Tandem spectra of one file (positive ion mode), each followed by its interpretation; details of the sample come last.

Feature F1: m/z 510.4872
224.2347 (7%) [C15H30N+]; 236.2370 (59%) [C16H30N+]; 237.2421 (13%); 254.2519 (11%); 256.2572 (6%); 264.2666 (100%) [C18H34N+]; 265.2673 (23%); 266.2692 (6%); 282.2800 (19%) [C18H36NO+]; 508.5779 (16%)
Annotation: Lipid: Cer 32:1;O2 (C32H63NO3, [M+H]+). Eluted at 8.9 min.

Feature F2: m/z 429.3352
107.0883 (41%); 145.1009 (60%) [C11H13+]; 147.1183 (49%) [C11H15+]; 159.1195 (51%); 161.1338 (76%) [C12H17+]; 213.1649 (100%) [C16H21+]; 254.2019 (37%); 255.2078 (62%); 273.2211 (33%) [C19H29O+ (C9H16O2 lost)]; 411.3256 (60%) [C28H43O2+ (H2O lost)]
Annotation: Composition C28H45O3+; not identified further. Likely class: Steroids and steroid derivatives. Eluted at 6.2 min.

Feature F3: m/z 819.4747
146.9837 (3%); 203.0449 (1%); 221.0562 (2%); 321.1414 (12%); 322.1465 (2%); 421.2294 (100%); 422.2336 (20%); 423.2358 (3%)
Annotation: Composition C36H78NaO14P2+; not identified further. Likely class: Organic phosphoric acids and derivatives. Eluted at 6.2 min.

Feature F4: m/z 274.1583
105.0711 (6%) [C8H9+ (C12H11N lost)]; 106.0748 (3%); 169.1041 (4%); 180.0833 (5%); 181.0950 (3%); 182.0964 (100%) [C13H12N+ (C7H8 lost)]; 183.1027 (14%); 190.9680 (4%); 196.1084 (5%); 274.1587 (78%) [C20H20N+ precursor]
Annotation: Ion C20H20N+, likely [M+H]+ of C20H19N; structure open. Likely class: Benzene and substituted derivatives. Eluted at 6.7 min.

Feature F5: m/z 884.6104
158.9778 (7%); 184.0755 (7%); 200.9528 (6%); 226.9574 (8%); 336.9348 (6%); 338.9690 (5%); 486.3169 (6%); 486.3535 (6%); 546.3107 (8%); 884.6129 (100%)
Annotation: PC 44:9, C52H86NO8P, [M+H]+; phosphatidylcholine by its class-specific fragments. Only the total of carbons and double bonds is known. Eluted at 8.3 min.

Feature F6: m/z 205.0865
109.0296 (5%) [C6H5O2+ (C6H8O lost)]; 121.0319 (24%); 122.0366 (3%); 149.0250 (100%) [C8H5O3+ (C4H8 lost)]; 150.0298 (21%); 151.0244 (2%); 166.9839 (3%); 167.0379 (5%)
Annotation: Composition C12H13O3+; not identified further. Eluted at 6.3 min.
Structure candidates for C12H14O4 [M+H-H2O]+, most likely first: Monobutyl phthalate, CCCCOC(=O)c1ccccc1C(=O)O 0.42; none of these 0.58

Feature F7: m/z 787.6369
184.0751 (9%); 226.9577 (2%); 405.1795 (3%); 405.3101 (100%) [C27H42NaO+]; 406.3140 (27%); 407.3089 (5%); 423.3214 (25%); 424.3207 (7%); 446.3412 (6%); 447.3321 (2%)
Annotation: Composition C54H84NaO2+; not identified further. Likely class: Steroids and steroid derivatives. Eluted at 9.1 min.

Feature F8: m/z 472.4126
109.1053 (36%); 121.1055 (27%); 135.1156 (31%) [C10H15+]; 147.1177 (73%) [C11H15+]; 149.1337 (43%) [C11H17+]; 161.1329 (82%) [C12H17+]; 175.1462 (30%) [C13H19+]; 201.1654 (25%) [C15H21+]; 243.2136 (25%) [C18H27+]; 369.3517 (100%) [C27H45+ (C4H9NO2 lost)]
Annotation: Composition C31H54NO2+; not identified further. Likely class: Steroids and steroid derivatives. Eluted at 7.2 min.

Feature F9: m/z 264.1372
130.0428 (7%); 143.0501 (4%) [C10H7O+ (C8H11N lost)]; 158.0602 (15%) [C10H8NO+ (C8H10 lost)]; 206.0969 (10%) [C15H12N+ (C3H6O lost)]; 207.1048 (7%); 217.0921 (3%); 218.0956 (4%) [C16H12N+ (C2H6O lost)]; 234.0910 (7%) [C16H12NO+ (C2H6 lost)]; 235.0988 (100%); 236.1026 (16%)
Annotation: Ion C18H18NO+, likely [M+H]+ of C18H17NO; structure open. Eluted at 6.5 min.

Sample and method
Source given for the study: animalia
MS platform: maXis
Preparation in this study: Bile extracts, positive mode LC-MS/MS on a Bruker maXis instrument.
Material: bile
Method: positive mode LC-MS/MS, maXis
Data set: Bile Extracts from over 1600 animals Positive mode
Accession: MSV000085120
